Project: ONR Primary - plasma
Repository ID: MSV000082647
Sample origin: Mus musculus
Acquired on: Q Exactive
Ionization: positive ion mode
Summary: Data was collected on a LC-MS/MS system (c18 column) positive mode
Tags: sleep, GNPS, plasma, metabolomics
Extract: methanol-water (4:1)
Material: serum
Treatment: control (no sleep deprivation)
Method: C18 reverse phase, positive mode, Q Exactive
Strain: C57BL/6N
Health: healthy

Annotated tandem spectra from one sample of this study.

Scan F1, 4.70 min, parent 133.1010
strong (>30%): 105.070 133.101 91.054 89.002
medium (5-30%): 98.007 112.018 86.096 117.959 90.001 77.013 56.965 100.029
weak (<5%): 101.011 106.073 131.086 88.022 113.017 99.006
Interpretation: Ion formula C10H13+; adduct and structure open. (p = 1.00).
Peak formulas, by exact mass: 133.101 C10H13+ (precursor); 105.070 C8H9+; 91.054 C7H7+

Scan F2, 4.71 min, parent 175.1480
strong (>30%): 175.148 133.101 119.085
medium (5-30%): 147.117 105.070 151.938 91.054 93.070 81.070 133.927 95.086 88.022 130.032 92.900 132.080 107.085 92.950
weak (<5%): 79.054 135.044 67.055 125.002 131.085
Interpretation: Ion formula C13H19+; adduct and structure open. (p = 1.00).
Candidates for C13H20O [M+H-H2O]+, with the chance of each: 2,5,5-trimethyl-1,3,6,7-tetrahydronaphthalen-2-ol, CC1(O)CC=C2C(=CCCC2(C)C)C1, p=0.12; CC1=CC2=CC(O)CC(C)(C)C2CC1 (in silico), p=0.03; other, p=0.85
Peak formulas, by exact mass: 175.148 C13H19+ (precursor); 147.117 C11H15+; 133.101 C10H13+; 131.085 C10H11+; 119.085 C9H11+; 107.085 C8H11+; 105.070 C8H9+; 95.086 C7H11+; 93.070 C7H9+; 91.054 C7H7+; 81.070 C6H9+; 79.054 C6H7+; 67.055 C5H7+

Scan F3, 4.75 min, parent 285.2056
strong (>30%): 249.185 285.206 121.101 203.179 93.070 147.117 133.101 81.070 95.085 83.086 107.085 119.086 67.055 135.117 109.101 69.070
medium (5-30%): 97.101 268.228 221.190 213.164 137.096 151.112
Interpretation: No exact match. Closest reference: Nephromopsic acid, CCCCCCCCCCCCCC1OC(=O)C(C)C1C(=O)O ([M+H]+ 327.2530), shifted by -42.0470 (-C3H6). That gives C16H28O4 ([M+H]+). Most simply C3H6 fewer (shorter chain), position undetermined. The scaffold is a hypothesis.
Peak formulas, by exact mass: 285.206 C16H29O4+ (precursor); 249.185 C16H25O2+; 221.190 C15H25O+; 203.179 C15H23+; 147.117 C11H15+; 137.096 C9H13O+; 135.117 C10H15+; 133.101 C10H13+; 121.101 C9H13+; 119.086 C9H11+; 109.101 C8H13+; 107.085 C8H11+; 97.101 C7H13+; 95.085 C7H11+; 93.070 C7H9+; 83.086 C6H11+; 81.070 C6H9+; 69.070 C5H9+; 67.055 C5H7+

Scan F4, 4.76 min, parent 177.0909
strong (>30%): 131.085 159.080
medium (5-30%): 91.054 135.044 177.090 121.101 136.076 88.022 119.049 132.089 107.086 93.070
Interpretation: Ion formula C11H13O2+; adduct and structure open. (p = 1.00).
Peak formulas, by exact mass: 177.090 C11H13O2+ (precursor); 159.080 C11H11O+; 135.044 C8H7O2+; 131.085 C10H11+; 121.101 C9H13+; 119.049 C8H7O+; 107.086 C8H11+; 93.070 C7H9+; 91.054 C7H7+

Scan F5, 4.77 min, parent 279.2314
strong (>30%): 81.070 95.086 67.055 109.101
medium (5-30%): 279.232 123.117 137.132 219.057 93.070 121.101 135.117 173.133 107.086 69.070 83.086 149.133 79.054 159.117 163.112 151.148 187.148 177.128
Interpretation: Ion formula C18H31O2+; adduct and structure open. Class: Fatty Acyls. (p = 1.00).
Peak formulas, by exact mass: 279.232 C18H31O2+ (precursor); 177.128 C12H17O+; 163.112 C11H15O+; 151.148 C11H19+; 149.133 C11H17+; 137.132 C10H17+; 135.117 C10H15+; 123.117 C9H15+; 121.101 C9H13+; 109.101 C8H13+; 107.086 C8H11+; 95.086 C7H11+; 93.070 C7H9+; 83.086 C6H11+; 81.070 C6H9+; 79.054 C6H7+; 69.070 C5H9+; 67.055 C5H7+

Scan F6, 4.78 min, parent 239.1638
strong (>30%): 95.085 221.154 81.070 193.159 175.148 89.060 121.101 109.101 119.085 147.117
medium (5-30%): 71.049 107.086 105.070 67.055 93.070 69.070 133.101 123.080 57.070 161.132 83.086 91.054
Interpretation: Ion formula C14H23O3+; adduct and structure open. (p = 1.00).
Peak formulas, by exact mass: 221.154 C14H21O2+; 193.159 C13H21O+; 175.148 C13H19+; 161.132 C12H17+; 147.117 C11H15+; 133.101 C10H13+; 123.080 C8H11O+; 121.101 C9H13+; 119.085 C9H11+; 109.101 C8H13+; 107.086 C8H11+; 105.070 C8H9+; 95.085 C7H11+; 93.070 C7H9+; 91.054 C7H7+; 83.086 C6H11+; 81.070 C6H9+; 71.049 C4H7O+; 69.070 C5H9+; 67.055 C5H7+; 57.070 C4H9+

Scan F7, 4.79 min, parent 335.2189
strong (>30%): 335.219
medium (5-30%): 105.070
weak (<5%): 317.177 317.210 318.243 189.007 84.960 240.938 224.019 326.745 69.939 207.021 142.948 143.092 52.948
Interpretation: Ion formula C18H32NaO4+; adduct and structure open. This ion alone may not settle the call. (p = 0.97).
Peak formulas, by exact mass: 335.219 C18H32NaO4+ (precursor); 105.070 C8H9+

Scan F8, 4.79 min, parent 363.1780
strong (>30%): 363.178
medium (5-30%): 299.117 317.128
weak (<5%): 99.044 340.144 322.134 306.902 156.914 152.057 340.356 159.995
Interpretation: Unassigned.

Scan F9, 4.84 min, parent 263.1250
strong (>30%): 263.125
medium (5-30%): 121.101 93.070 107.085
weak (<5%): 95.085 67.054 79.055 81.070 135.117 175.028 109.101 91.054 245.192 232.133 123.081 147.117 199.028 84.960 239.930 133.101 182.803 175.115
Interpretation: Ion formula C13H20NaO4+; adduct and structure open. This ion alone may not settle the call. (p = 0.96).
Peak formulas, by exact mass: 263.125 C13H20NaO4+ (precursor); 147.117 C11H15+; 135.117 C10H15+; 133.101 C10H13+; 123.081 C8H11O+; 121.101 C9H13+; 109.101 C8H13+; 107.085 C8H11+; 95.085 C7H11+; 93.070 C7H9+; 91.054 C7H7+; 81.070 C6H9+; 79.055 C6H7+; 67.054 C5H7+

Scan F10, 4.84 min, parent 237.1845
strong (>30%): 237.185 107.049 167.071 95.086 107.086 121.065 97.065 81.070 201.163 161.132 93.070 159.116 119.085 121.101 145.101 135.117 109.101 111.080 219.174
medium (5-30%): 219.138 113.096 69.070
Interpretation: Ion formula C15H25O2+; adduct and structure open. (p = 1.00).
Peak formulas, by exact mass: 237.185 C15H25O2+ (precursor); 219.174 C15H23O+; 201.163 C15H21+; 161.132 C12H17+; 159.116 C12H15+; 135.117 C10H15+; 121.101 C9H13+; 121.065 C8H9O+; 119.085 C9H11+; 113.096 C7H13O+; 111.080 C7H11O+; 109.101 C8H13+; 107.086 C8H11+; 107.049 C7H7O+; 97.065 C6H9O+; 95.086 C7H11+; 93.070 C7H9+; 81.070 C6H9+; 69.070 C5H9+

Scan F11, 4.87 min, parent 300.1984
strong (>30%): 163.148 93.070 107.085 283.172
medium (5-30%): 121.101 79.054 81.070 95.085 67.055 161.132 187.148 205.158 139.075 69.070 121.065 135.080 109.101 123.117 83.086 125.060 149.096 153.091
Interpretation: Ion formula C16H30NO2S+; adduct and structure open. (p = 0.93).
Peak formulas, by exact mass: 283.172 C16H27O2S+; 205.158 C14H21O+; 187.148 C14H19+; 163.148 C12H19+; 161.132 C12H17+; 153.091 C9H13O2+; 149.096 C10H13O+; 139.075 C8H11O2+; 135.080 C9H11O+; 125.060 C7H9O2+; 123.117 C9H15+; 121.101 C9H13+; 121.065 C8H9O+; 109.101 C8H13+; 107.085 C8H11+; 95.085 C7H11+; 93.070 C7H9+; 83.086 C6H11+; 81.070 C6H9+; 79.054 C6H7+; 69.070 C5H9+; 67.055 C5H7+

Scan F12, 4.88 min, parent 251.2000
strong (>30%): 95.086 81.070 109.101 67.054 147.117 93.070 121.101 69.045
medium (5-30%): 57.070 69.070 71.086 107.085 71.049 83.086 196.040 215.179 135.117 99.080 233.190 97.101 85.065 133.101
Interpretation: Ion formula C16H27O2+; adduct and structure open. (p = 1.00).
Peak formulas, by exact mass: 233.190 C16H25O+; 215.179 C16H23+; 147.117 C11H15+; 135.117 C10H15+; 133.101 C10H13+; 121.101 C9H13+; 109.101 C8H13+; 107.085 C8H11+; 99.080 C6H11O+; 97.101 C7H13+; 95.086 C7H11+; 93.070 C7H9+; 85.065 C5H9O+; 83.086 C6H11+; 81.070 C6H9+; 71.086 C5H11+; 71.049 C4H7O+; 69.070 C5H9+; 67.054 C5H7+; 57.070 C4H9+
